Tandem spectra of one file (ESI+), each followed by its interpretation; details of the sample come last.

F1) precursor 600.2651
(269.1299,4)
(268.1252,10)
(267.1226,36) <C14H19O5+>
(251.1229,8)
(250.1140,12)
(249.1118,100) <C14H17O4+>
(233.1201,4)
(221.1170,4) <C13H17O3+>
(187.0745,7) <C12H11O2+>
(159.0786,5)
Annotation: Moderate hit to Lyoniresinol 9'-glucoside, COc1cc(C2c3c(cc(OC)c(O)c3OC)CC(CO)C2COC2OC(CO)C(O)C(O)C2O)cc(OC)c1O; C28H38O13 as [M+NH4]+. The formula is firmer than the structure. Alternative with the same formula: COc1cc(C2c3c(cc(OC)c(O)c3OC)CC(COC3OC(CO)C(O)C(O)C3O)C2CO)cc(OC)c1O. (Lignans, neolignans and related compounds > Lignan glycosides). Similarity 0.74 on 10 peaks. Retention time: 2.8 min.

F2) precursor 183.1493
(183.1494,66) <precursor>
(157.1420,11)
(156.1382,100) <C9H18NO+ (loss of HCN)>
(100.0755,11) <C5H10NO+ (loss of C5H9N)>
Annotation: Likely formula C10H18N2O ([M+H]+, ion C10H19N2O+). Retention time: 3.4 min.

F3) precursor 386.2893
(386.2895,100) <precursor>
(305.2781,5)
(202.1319,4)
(157.0749,5)
(157.0486,5) <C7H9O4+>
(144.1007,7) <C7H14NO2+>
(125.1386,5)
(117.0932,4)
(95.0841,4) <C7H11+>
(85.0280,16) <C4H5O2+>
Annotation: [M+H]+ of CAR 14:1;O, C21H39NO5 (rule-based lipid annotation). Retention time: 4.2 min.

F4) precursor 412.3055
(412.3049,100) <precursor>
(335.0491,6)
(328.8558,7)
(297.0744,7)
(233.1883,9) <C16H25O+>
(215.1779,7) <C16H23+>
(203.1252,6)
(144.1030,11) <C7H14NO2+>
(123.1254,6)
(93.0683,6) <C7H9+>
Annotation: [M+H]+ of CAR 16:2;O, C23H41NO5 (rule-based lipid annotation). Retention time: 4.5 min.

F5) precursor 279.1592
(261.1774,11)
(232.9363,11)
(205.0838,36) <C12H13O3+ (loss of C4H10O)>
(191.0876,13)
(185.1591,14)
(168.0429,13)
(167.0338,19) <C8H7O4+>
(150.0276,12)
(149.0241,100) <C8H5O3+>
(80.9485,11)
Annotation: Likely formula C16H22O4 ([M+H]+, ion C16H23O4+). Class: Benzene and substituted derivatives. Retention time: 6.5 min.
Possible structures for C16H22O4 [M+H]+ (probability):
  Dibutyl phthalate, CCCCOC(=O)c1ccccc1C(=O)OCCCC 0.22
  Diisobutyl phthalate, CC(C)COC(=O)c1ccccc1C(=O)OCC(C)C 0.04
  Dibutyl terephthalate, CCCCOC(=O)c1ccc(C(=O)OCCCC)cc1 0.03
  none of these 0.71

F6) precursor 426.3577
(426.3547,100) <precursor>
(409.3424,8)
(311.1165,8)
(293.1982,8)
(288.9216,9)
(256.0942,8)
(171.0636,8) <C8H11O4+>
(97.0628,9)
(89.0601,8)
(85.0273,15) <C4H5O2+>
Annotation: Level 3: CAR 18:1 | C25H47NO4 | [M+H]+. Double-bond position and branching are not determined. Retention time: 6.5 min.

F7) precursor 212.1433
(212.1442,100) <precursor>
(170.0952,30) <C12H12N+ (loss of C3H6)>
(120.0783,34)
(92.0508,38) <C6H6N+>
(80.9485,24)
Annotation: Likely formula C15H17N ([M+H]+, ion C15H18N+). Retention time: 6.6 min.
Possible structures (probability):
  N-phenyl-4-propan-2-ylaniline, CC(C)c1ccc(Nc2ccccc2)cc1 as [M+H]+ 0.10
  3-[(4-propan-2-ylphenyl)methyl]pyridine, CC(C)c1ccc(Cc2cccnc2)cc1 as [M+H]+ 0.04
  pronethalol, CC(C)NCC(O)c1ccc2ccccc2c1 as [M+H-H2O]+ 0.04
  none of these 0.82

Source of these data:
Organism: Homo sapiens
Instrument: maXis
Study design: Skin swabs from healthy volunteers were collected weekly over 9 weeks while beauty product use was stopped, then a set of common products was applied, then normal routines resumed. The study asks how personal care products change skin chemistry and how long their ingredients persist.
This injection: material: skin swab, Armpit; clinical group: healthy; treatment: personal products resumed; time: week 9; method: C18 positive ESI, maXis Q-TOF
Title: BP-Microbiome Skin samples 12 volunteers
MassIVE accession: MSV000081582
